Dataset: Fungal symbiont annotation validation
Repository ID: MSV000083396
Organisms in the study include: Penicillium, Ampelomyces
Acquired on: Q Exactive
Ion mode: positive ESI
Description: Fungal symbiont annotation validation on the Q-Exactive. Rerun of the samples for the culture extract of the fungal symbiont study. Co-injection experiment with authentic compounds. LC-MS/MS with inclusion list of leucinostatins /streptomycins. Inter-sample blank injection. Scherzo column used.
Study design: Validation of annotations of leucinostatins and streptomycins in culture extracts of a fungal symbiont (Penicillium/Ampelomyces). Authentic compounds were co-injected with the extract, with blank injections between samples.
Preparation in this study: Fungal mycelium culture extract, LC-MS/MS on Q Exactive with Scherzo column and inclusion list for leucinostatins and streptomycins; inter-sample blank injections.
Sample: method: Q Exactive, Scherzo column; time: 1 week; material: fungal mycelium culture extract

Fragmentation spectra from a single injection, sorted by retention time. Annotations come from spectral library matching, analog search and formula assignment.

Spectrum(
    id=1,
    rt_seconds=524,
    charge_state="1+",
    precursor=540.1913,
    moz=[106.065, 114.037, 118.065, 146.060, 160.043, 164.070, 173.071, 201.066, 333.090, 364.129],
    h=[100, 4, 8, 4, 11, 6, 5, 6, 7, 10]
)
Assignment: C26H30N5O6S+; most likely C26H29N5O6S as [M+H]+. No structure assigned. Likely class: Peptidomimetics.
Annotated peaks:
- m/z 106.065 C7H8N+
- m/z 114.037 C5H8NS+
- m/z 118.065 C8H8N+
- m/z 146.060 C9H8NO+
- m/z 160.043 C6H10NO2S+
- m/z 164.070 C9H10NO2+
- m/z 173.071 C10H9N2O+

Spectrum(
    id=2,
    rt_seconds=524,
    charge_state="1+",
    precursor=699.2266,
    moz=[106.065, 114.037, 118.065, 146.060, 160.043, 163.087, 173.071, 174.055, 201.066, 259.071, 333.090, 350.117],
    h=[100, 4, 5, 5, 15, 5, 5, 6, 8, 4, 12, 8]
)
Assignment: Composition C32H39N6O8S2+; not identified further. Likely class: Peptidomimetics.
Annotated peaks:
- m/z 106.065 C7H8N+
- m/z 114.037 C5H8NS+
- m/z 118.065 C8H8N+
- m/z 146.060 C9H8NO+
- m/z 160.043 C6H10NO2S+
- m/z 163.087 C9H11N2O+
- m/z 173.071 C10H9N2O+
- m/z 174.055 C10H8NO2+

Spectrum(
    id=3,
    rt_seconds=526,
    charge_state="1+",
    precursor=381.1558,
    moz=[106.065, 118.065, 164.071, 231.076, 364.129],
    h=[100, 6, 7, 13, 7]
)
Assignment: C20H21N4O4+ fits the precursor and fragments; [M+H]+ of C20H20N4O4. Structure not assigned.
Annotated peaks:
- m/z 106.065 C7H8N+
- m/z 118.065 C8H8N+
- m/z 164.071 C9H10NO2+
- m/z 231.076 C12H11N2O3+
- m/z 364.129 C20H18N3O4+ (loss of NH3)

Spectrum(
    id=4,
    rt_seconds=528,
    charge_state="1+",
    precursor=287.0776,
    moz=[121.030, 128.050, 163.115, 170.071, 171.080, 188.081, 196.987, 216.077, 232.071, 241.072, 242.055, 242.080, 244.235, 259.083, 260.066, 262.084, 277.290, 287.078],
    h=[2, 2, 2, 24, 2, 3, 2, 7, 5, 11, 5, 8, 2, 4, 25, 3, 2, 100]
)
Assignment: Tentative composition C13H11N4O4+.
Annotated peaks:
- m/z 128.050 C9H6N+
- m/z 170.071 C10H8N3+
- m/z 216.077 C11H10N3O2+ (loss of C2HNO2)
- m/z 232.071 C11H10N3O3+ (loss of C2HNO)
- m/z 241.072 C12H9N4O2+ (loss of CH2O2)
- m/z 242.055 C12H8N3O3+ (loss of CH3NO)
- m/z 242.080 C12H10N4O2+•
- m/z 259.083 C12H11N4O3+ (loss of CO)
- m/z 260.066 C12H10N3O4+ (loss of HCN)
- m/z 287.078 C13H11N4O4+ precursor

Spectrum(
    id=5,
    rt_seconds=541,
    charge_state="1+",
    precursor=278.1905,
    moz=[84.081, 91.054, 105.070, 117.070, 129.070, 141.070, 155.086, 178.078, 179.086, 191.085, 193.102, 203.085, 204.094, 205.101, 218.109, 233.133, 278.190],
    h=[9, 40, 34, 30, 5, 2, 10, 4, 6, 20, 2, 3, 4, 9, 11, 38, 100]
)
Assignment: C20H23N, seen as [M+H]+. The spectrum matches Amitriptyline, CN(C)CCC=C1c2ccccc2CCc2ccccc21 (MSI level 2).
Annotated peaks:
- m/z 84.081 C5H10N+
- m/z 91.054 C7H7+ benzyl/tropylium
- m/z 105.070 C8H9+
- m/z 117.070 C9H9+
- m/z 129.070 C10H9+
- m/z 141.070 C11H9+
- m/z 155.086 C12H11+
- m/z 179.086 C14H11+ (loss of C6H13N)
- m/z 191.085 C15H11+ (loss of C5H13N)
- m/z 193.102 C15H13+ (loss of C5H11N)
- m/z 205.101 C16H13+ (loss of C4H11N)
- m/z 218.109 C17H14+•
- m/z 233.133 C18H17+ (loss of C2H7N)
- m/z 278.190 C20H24N+ precursor

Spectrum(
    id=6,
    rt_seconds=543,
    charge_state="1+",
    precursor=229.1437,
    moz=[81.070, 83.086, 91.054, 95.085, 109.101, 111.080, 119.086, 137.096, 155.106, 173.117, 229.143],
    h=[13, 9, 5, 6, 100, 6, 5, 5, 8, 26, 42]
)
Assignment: C12H21O4+; most likely C12H20O4 as [M+H]+. No structure assigned.
Annotated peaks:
- m/z 81.070 C6H9+
- m/z 83.086 C6H11+
- m/z 91.054 C7H7+
- m/z 95.085 C7H11+
- m/z 109.101 C8H13+
- m/z 111.080 C7H11O+
- m/z 119.086 C9H11+
- m/z 137.096 C9H13O+ (loss of C3H8O3)
- m/z 155.106 C9H15O2+ (loss of C3H6O2)
- m/z 173.117 C9H17O3+ (loss of C3H4O)
- m/z 229.143 C12H21O4+ precursor

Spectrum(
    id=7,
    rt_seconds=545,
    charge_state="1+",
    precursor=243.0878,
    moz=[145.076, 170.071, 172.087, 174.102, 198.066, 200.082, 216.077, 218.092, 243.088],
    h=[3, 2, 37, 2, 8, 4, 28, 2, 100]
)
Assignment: C12H10N4O2, seen as [M+H]+. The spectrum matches lumichrome, Cc1cc2nc3[nH]c(=O)[nH]c(=O)c3nc2cc1C (MSI level 2).
Annotated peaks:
- m/z 145.076 C9H9N2+ (loss of C3H2N2O2)
- m/z 170.071 C10H8N3+ (loss of C2H3NO2)
- m/z 172.087 C10H10N3+ (loss of C2HNO2)
- m/z 198.066 C11H8N3O+ (loss of CH3NO)
- m/z 200.082 C11H10N3O+ (loss of HNCO)
- m/z 216.077 C11H10N3O2+ (loss of HCN)
- m/z 243.088 C12H11N4O2+ precursor

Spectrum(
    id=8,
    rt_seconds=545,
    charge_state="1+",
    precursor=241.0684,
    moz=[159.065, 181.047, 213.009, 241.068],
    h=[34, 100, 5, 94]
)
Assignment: Best structure, with high confidence: triacetin, CC(=O)OCC(COC(C)=O)OC(C)=O (C9H14O6, [M+Na]+). Likely class: Glycerolipids.
Annotated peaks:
- m/z 159.065 C7H11O4+ (loss of C2H3NaO2)
- m/z 181.047 C7H10NaO4+ (loss of C2H4O2)
- m/z 241.068 C9H14NaO6+ precursor
Structure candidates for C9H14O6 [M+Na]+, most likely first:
- triacetin, CC(=O)OCC(COC(C)=O)OC(C)=O: 90%
- not listed: 10%

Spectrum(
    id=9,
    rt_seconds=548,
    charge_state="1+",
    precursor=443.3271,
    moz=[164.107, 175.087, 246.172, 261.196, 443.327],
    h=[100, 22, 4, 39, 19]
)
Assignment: Composition C27H43N2O3+; not identified further.
Annotated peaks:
- m/z 164.107 C10H14NO+
- m/z 175.087 C10H11N2O+
- m/z 261.196 C16H25N2O+
- m/z 443.327 C27H43N2O3+ precursor

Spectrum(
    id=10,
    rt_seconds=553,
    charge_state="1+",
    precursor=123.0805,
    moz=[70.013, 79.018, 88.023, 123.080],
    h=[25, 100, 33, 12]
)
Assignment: C8H11O+; most likely C8H10O as [M+H]+. No structure assigned.
Annotated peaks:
- m/z 79.018 C5H3O+ (loss of C3H8)
- m/z 123.080 C8H11O+ precursor

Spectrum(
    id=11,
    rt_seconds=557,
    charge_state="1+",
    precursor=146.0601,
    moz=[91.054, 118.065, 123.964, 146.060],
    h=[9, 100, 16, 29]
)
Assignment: Composition C9H8NO+; not identified further.
Annotated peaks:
- m/z 91.054 C7H7+ (loss of C2HNO)
- m/z 118.065 C8H8N+ (loss of CO)
- m/z 146.060 C9H8NO+ precursor

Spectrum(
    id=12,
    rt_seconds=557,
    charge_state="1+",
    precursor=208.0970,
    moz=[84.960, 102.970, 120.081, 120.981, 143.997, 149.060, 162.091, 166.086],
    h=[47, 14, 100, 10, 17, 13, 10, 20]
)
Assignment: Best structure, with high confidence: N-acetylphenylalanine, CC(=O)NC(Cc1ccccc1)C(=O)O (C11H13NO3, [M+H]+).
Annotated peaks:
- m/z 120.081 C8H10N+ phenylalanine immonium
- m/z 149.060 C9H9O2+ (loss of C2H5NO)
- m/z 162.091 C10H12NO+ (loss of CH2O2)
- m/z 166.086 C9H12NO2+ (loss of C2H2O)
Structure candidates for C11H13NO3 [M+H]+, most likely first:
- N-acetylphenylalanine, CC(=O)NC(Cc1ccccc1)C(=O)O: 93%
- not listed: 7%
